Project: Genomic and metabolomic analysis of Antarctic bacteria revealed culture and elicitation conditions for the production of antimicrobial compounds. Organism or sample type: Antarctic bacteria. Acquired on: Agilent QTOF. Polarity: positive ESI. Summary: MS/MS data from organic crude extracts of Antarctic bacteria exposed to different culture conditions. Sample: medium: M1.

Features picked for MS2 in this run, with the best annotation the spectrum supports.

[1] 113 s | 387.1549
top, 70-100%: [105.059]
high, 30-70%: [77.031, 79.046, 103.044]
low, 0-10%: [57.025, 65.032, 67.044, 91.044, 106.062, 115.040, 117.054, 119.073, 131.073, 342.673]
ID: Not annotated.

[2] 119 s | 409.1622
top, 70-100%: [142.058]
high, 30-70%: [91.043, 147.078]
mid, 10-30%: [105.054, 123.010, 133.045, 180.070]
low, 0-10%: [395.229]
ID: No annotation.

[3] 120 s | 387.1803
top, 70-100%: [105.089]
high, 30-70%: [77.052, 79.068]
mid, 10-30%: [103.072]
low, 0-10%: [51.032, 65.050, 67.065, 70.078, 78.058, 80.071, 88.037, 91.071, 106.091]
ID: Unknown.

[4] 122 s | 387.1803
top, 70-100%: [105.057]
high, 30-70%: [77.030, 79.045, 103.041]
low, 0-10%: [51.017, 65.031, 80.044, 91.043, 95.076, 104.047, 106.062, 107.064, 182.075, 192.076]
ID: Unassigned.

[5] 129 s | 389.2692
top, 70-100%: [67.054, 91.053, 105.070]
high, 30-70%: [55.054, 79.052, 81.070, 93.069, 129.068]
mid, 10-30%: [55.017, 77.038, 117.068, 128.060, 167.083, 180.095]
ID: Main product ions: 105.070 C8H9+, 93.069 C7H9+, 91.053 C7H7+, 81.070 C6H9+, 79.052 C6H7+, 67.054 C5H7+. Best ion formula, uncertain: C24H37O4+.

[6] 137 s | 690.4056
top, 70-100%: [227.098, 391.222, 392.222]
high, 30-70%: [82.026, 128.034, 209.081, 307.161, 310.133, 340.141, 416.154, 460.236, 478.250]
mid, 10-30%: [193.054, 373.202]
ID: No annotation.

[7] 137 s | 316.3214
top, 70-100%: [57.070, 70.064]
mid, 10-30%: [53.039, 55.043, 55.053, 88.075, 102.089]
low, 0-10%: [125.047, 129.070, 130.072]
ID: Fragment formulas: 57.070 C4H9+, 55.053 C4H7+, 53.039 C4H5+. Ion formula C19H42NO2+; adduct and structure open. Class: Fatty Acyls.

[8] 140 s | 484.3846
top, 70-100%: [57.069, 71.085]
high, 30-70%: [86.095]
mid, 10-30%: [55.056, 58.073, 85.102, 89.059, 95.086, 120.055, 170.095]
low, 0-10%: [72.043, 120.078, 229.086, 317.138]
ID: Peaks explained: 89.059 C4H9O2+, 71.085 C5H11+, 57.069 C4H9+. Ion formula C24H54NO8+; adduct and structure open. Class: Organooxygen compounds.

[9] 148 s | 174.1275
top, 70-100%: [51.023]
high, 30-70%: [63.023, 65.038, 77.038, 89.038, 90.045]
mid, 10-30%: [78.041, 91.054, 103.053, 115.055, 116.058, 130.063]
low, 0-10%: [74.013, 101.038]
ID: Fragment formulas: 77.038 C6H5+, 65.038 C5H5+, 51.023 C4H3+. Ion formula C12H16N+; adduct and structure open.

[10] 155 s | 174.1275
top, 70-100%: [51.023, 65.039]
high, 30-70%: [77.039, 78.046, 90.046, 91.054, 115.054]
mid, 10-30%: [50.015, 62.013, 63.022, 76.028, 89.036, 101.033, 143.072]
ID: Fragment formulas: 115.054 C9H7+, 65.039 C5H5+, 51.023 C4H3+. Ion formula C12H16N+; adduct and structure open.

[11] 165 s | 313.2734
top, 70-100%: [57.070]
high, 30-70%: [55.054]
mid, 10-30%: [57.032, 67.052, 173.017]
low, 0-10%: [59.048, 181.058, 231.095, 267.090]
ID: Peaks explained: 57.070 C4H9+, 55.054 C4H7+. Ion formula C19H37O3+; adduct and structure open.
Candidates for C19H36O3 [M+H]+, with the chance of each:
- Glycidyl Palmitate, CCCCCCCCCCCCCCCC(=O)OCC1CO1, p=0.09
- not listed, p=0.91

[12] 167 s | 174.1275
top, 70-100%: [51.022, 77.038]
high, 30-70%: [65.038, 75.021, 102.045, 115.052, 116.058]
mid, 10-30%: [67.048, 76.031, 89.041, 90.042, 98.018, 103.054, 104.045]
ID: Fragment formulas: 115.052 C9H7+, 77.038 C6H5+, 51.022 C4H3+. Ion formula C12H16N+; adduct and structure open.

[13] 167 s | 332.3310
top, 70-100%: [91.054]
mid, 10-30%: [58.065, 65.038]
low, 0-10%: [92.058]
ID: Main product ions: 91.054 C7H7+, 65.038 C5H5+, 58.065 C3H8N+. [M]+ of C23H42N: Benzyl-dimethyl-tetradecylammonium, CCCCCCCCCCCCCC[N+](C)(C)Cc1ccccc1, or an isomer much like it. Class: Benzene and substituted derivatives.
Candidates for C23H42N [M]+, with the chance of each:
- Benzyl-dimethyl-tetradecylammonium, CCCCCCCCCCCCCC[N+](C)(C)Cc1ccccc1, p=0.93
- not listed, p=0.07

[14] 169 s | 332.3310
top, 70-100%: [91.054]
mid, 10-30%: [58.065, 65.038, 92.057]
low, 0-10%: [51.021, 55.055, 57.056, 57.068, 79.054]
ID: Assigned ions: 91.054 C7H7+, 65.038 C5H5+. [M]+ of C23H42N: Benzyl-dimethyl-tetradecylammonium, CCCCCCCCCCCCCC[N+](C)(C)Cc1ccccc1, or an isomer much like it. Class: Benzene and substituted derivatives.
Candidates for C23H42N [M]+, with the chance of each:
- Benzyl-dimethyl-tetradecylammonium, CCCCCCCCCCCCCC[N+](C)(C)Cc1ccccc1, p=0.93
- not listed, p=0.07

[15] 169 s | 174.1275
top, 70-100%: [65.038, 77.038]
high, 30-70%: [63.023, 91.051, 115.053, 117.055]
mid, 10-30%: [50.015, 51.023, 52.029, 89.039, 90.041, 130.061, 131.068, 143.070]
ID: Fragments: 77.038 C6H5+, 65.038 C5H5+. Ion formula C12H16N+; adduct and structure open.

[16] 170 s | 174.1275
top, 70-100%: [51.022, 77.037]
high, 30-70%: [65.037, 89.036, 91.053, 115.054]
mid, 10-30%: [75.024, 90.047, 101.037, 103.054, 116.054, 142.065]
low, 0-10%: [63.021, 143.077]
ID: Ion formula C12H16N+; adduct and structure open.

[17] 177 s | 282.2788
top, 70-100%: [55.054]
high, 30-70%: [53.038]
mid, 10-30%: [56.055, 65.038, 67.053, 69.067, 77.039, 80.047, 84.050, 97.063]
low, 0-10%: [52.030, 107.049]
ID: Assigned ions: 67.053 C5H7+, 55.054 C4H7+, 53.038 C4H5+. Ion formula C18H36NO+; adduct and structure open.

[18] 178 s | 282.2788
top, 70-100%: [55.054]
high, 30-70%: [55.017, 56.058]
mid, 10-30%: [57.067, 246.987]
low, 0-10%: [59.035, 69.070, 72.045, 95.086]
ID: Main product ions: 72.045 C3H6NO+, 69.070 C5H9+, 55.054 C4H7+, 55.017 C3H3O+. Ion formula C18H36NO+; adduct and structure open. Class: Fatty Acyls.

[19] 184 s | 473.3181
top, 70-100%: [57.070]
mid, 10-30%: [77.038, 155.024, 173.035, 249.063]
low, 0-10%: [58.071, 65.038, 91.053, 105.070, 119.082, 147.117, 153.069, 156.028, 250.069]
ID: Assigned ions: 173.035 C7H10O3P+, 77.038 C6H5+, 57.070 C4H9+. Ion formula C29H46O3P+; adduct and structure open. Class: Benzene and substituted derivatives.

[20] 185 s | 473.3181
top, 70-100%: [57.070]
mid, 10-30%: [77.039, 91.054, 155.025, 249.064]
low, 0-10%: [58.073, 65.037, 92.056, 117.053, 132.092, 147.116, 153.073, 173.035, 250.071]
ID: Main product ions: 91.054 C7H7+, 77.039 C6H5+, 57.070 C4H9+. Ion formula C29H46O3P+; adduct and structure open. Class: Benzene and substituted derivatives.

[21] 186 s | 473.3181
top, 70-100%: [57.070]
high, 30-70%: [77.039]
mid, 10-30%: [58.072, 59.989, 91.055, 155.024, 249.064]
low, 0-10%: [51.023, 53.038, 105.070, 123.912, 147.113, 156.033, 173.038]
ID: Peaks explained: 77.039 C6H5+, 57.070 C4H9+. Ion formula C29H46O3P+; adduct and structure open. Class: Benzene and substituted derivatives.

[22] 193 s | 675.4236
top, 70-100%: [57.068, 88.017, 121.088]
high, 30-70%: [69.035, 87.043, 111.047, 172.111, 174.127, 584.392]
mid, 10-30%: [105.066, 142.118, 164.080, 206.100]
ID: No confident match or formula.

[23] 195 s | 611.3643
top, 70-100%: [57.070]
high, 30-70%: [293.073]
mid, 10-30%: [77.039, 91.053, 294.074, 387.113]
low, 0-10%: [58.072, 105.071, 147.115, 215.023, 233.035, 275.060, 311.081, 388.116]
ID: Fragments: 387.113 C24H20O3P+, 91.053 C7H7+, 77.039 C6H5+, 57.070 C4H9+. C40H52O3P+; most likely C40H51O3P as [M+H]+. No structure assigned. Class: Benzene and substituted derivatives.
Candidates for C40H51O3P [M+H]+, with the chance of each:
- CC(C)(C)c1ccc(OP(=O)(Oc2ccc(C(C)(C)C)cc2C(C)(C)C)c2ccc(-c3ccccc3)cc2)c(C(C)(C)C)c1, p=0.07
- CC(C)(C)c1ccc(OP(Oc2ccccc2-c2ccccc2)Oc2ccc(C(C)(C)C)cc2C(C)(C)C)c(C(C)(C)C)c1 (in silico), p=0.05
- CC(C)(C)c1ccc(OP(Oc2ccc(-c3ccccc3)cc2)Oc2ccc(C(C)(C)C)cc2C(C)(C)C)c(C(C)(C)C)c1 (in silico), p=0.03
- not listed, p=0.85

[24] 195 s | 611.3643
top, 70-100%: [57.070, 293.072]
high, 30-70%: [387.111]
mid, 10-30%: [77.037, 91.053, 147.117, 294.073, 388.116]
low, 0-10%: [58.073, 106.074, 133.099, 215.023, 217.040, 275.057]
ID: Assigned ions: 387.111 C24H20O3P+, 91.053 C7H7+, 77.037 C6H5+, 57.070 C4H9+. C40H52O3P+; most likely C40H51O3P as [M+H]+. No structure assigned. Class: Benzene and substituted derivatives.
Candidates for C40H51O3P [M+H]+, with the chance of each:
- CC(C)(C)c1ccc(OP(=O)(Oc2ccc(C(C)(C)C)cc2C(C)(C)C)c2ccc(-c3ccccc3)cc2)c(C(C)(C)C)c1, p=0.07
- CC(C)(C)c1ccc(OP(Oc2ccccc2-c2ccccc2)Oc2ccc(C(C)(C)C)cc2C(C)(C)C)c(C(C)(C)C)c1 (in silico), p=0.05
- CC(C)(C)c1ccc(OP(Oc2ccc(-c3ccccc3)cc2)Oc2ccc(C(C)(C)C)cc2C(C)(C)C)c(C(C)(C)C)c1 (in silico), p=0.03
- not listed, p=0.85

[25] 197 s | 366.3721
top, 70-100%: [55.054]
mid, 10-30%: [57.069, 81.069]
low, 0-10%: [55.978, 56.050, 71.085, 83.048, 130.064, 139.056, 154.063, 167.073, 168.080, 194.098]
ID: Fragment formulas: 81.069 C6H9+, 71.085 C5H11+, 57.069 C4H9+, 55.054 C4H7+. Formula C24H47NO ([M+H]+), rings plus double bonds: 2. No structure assigned.

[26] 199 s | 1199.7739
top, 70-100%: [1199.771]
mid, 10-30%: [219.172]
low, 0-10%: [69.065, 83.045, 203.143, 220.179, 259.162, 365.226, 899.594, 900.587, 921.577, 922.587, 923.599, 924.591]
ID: Antioxidant 1010, CC(C)(C)c1cc(CCC(=O)OCC(COC(=O)CCc2cc(C(C)(C)C)c(O)c(C(C)(C)C)c2)(COC(=O)CCc2cc(C(C)(C)C)c(O)c(C(C)(C)C)c2)COC(=O)CCc2cc(C(C)(C)C)c(O)c(C(C)(C)C)c2)cc(C(C)(C)C)c1O; C73H108O12, [M+Na]+. No standard was run.
Candidates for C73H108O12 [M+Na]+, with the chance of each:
- Antioxidant 1010, CC(C)(C)c1cc(CCC(=O)OCC(COC(=O)CCc2cc(C(C)(C)C)c(O)c(C(C)(C)C)c2)(COC(=O)CCc2cc(C(C)(C)C)c(O)c(C(C)(C)C)c2)COC(=O)CCc2cc(C(C)(C)C)c(O)c(C(C)(C)C)c2)cc(C(C)(C)C)c1O, p=0.91
- not listed, p=0.09

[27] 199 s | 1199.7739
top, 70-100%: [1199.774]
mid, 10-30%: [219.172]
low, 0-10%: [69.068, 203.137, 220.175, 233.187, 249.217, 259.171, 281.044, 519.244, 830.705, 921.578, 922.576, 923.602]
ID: Antioxidant 1010, CC(C)(C)c1cc(CCC(=O)OCC(COC(=O)CCc2cc(C(C)(C)C)c(O)c(C(C)(C)C)c2)(COC(=O)CCc2cc(C(C)(C)C)c(O)c(C(C)(C)C)c2)COC(=O)CCc2cc(C(C)(C)C)c(O)c(C(C)(C)C)c2)cc(C(C)(C)C)c1O; C73H108O12, [M+Na]+. No standard was run.
Candidates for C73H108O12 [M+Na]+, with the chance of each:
- Antioxidant 1010, CC(C)(C)c1cc(CCC(=O)OCC(COC(=O)CCc2cc(C(C)(C)C)c(O)c(C(C)(C)C)c2)(COC(=O)CCc2cc(C(C)(C)C)c(O)c(C(C)(C)C)c2)COC(=O)CCc2cc(C(C)(C)C)c(O)c(C(C)(C)C)c2)cc(C(C)(C)C)c1O, p=0.92
- not listed, p=0.08

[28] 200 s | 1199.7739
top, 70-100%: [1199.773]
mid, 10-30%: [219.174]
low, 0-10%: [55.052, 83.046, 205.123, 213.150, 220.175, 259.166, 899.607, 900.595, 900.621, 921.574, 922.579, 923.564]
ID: Fragment formulas: 219.174 C15H23O+, 205.123 C13H17O2+. Antioxidant 1010, CC(C)(C)c1cc(CCC(=O)OCC(COC(=O)CCc2cc(C(C)(C)C)c(O)c(C(C)(C)C)c2)(COC(=O)CCc2cc(C(C)(C)C)c(O)c(C(C)(C)C)c2)COC(=O)CCc2cc(C(C)(C)C)c(O)c(C(C)(C)C)c2)cc(C(C)(C)C)c1O; C73H108O12, [M+Na]+. No standard was run.
Candidates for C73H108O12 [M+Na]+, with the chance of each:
- Antioxidant 1010, CC(C)(C)c1cc(CCC(=O)OCC(COC(=O)CCc2cc(C(C)(C)C)c(O)c(C(C)(C)C)c2)(COC(=O)CCc2cc(C(C)(C)C)c(O)c(C(C)(C)C)c2)COC(=O)CCc2cc(C(C)(C)C)c(O)c(C(C)(C)C)c2)cc(C(C)(C)C)c1O, p=0.92
- not listed, p=0.08

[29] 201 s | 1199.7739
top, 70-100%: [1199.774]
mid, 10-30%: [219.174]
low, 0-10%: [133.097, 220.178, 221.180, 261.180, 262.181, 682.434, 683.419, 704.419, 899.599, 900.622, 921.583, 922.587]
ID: Assigned ions: 683.419 C40H59O9+, 219.174 C15H23O+. Antioxidant 1010, CC(C)(C)c1cc(CCC(=O)OCC(COC(=O)CCc2cc(C(C)(C)C)c(O)c(C(C)(C)C)c2)(COC(=O)CCc2cc(C(C)(C)C)c(O)c(C(C)(C)C)c2)COC(=O)CCc2cc(C(C)(C)C)c(O)c(C(C)(C)C)c2)cc(C(C)(C)C)c1O; C73H108O12, [M+Na]+. No standard was run.
Candidates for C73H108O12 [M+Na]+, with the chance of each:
- Antioxidant 1010, CC(C)(C)c1cc(CCC(=O)OCC(COC(=O)CCc2cc(C(C)(C)C)c(O)c(C(C)(C)C)c2)(COC(=O)CCc2cc(C(C)(C)C)c(O)c(C(C)(C)C)c2)COC(=O)CCc2cc(C(C)(C)C)c(O)c(C(C)(C)C)c2)cc(C(C)(C)C)c1O, p=0.91
- not listed, p=0.09

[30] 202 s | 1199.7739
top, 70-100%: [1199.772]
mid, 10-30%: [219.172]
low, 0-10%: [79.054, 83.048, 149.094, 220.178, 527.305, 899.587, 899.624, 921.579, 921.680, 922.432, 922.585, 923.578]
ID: Antioxidant 1010, CC(C)(C)c1cc(CCC(=O)OCC(COC(=O)CCc2cc(C(C)(C)C)c(O)c(C(C)(C)C)c2)(COC(=O)CCc2cc(C(C)(C)C)c(O)c(C(C)(C)C)c2)COC(=O)CCc2cc(C(C)(C)C)c(O)c(C(C)(C)C)c2)cc(C(C)(C)C)c1O; C73H108O12, [M+Na]+. No standard was run.
Candidates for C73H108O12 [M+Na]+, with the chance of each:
- Antioxidant 1010, CC(C)(C)c1cc(CCC(=O)OCC(COC(=O)CCc2cc(C(C)(C)C)c(O)c(C(C)(C)C)c2)(COC(=O)CCc2cc(C(C)(C)C)c(O)c(C(C)(C)C)c2)COC(=O)CCc2cc(C(C)(C)C)c(O)c(C(C)(C)C)c2)cc(C(C)(C)C)c1O, p=0.91
- not listed, p=0.09
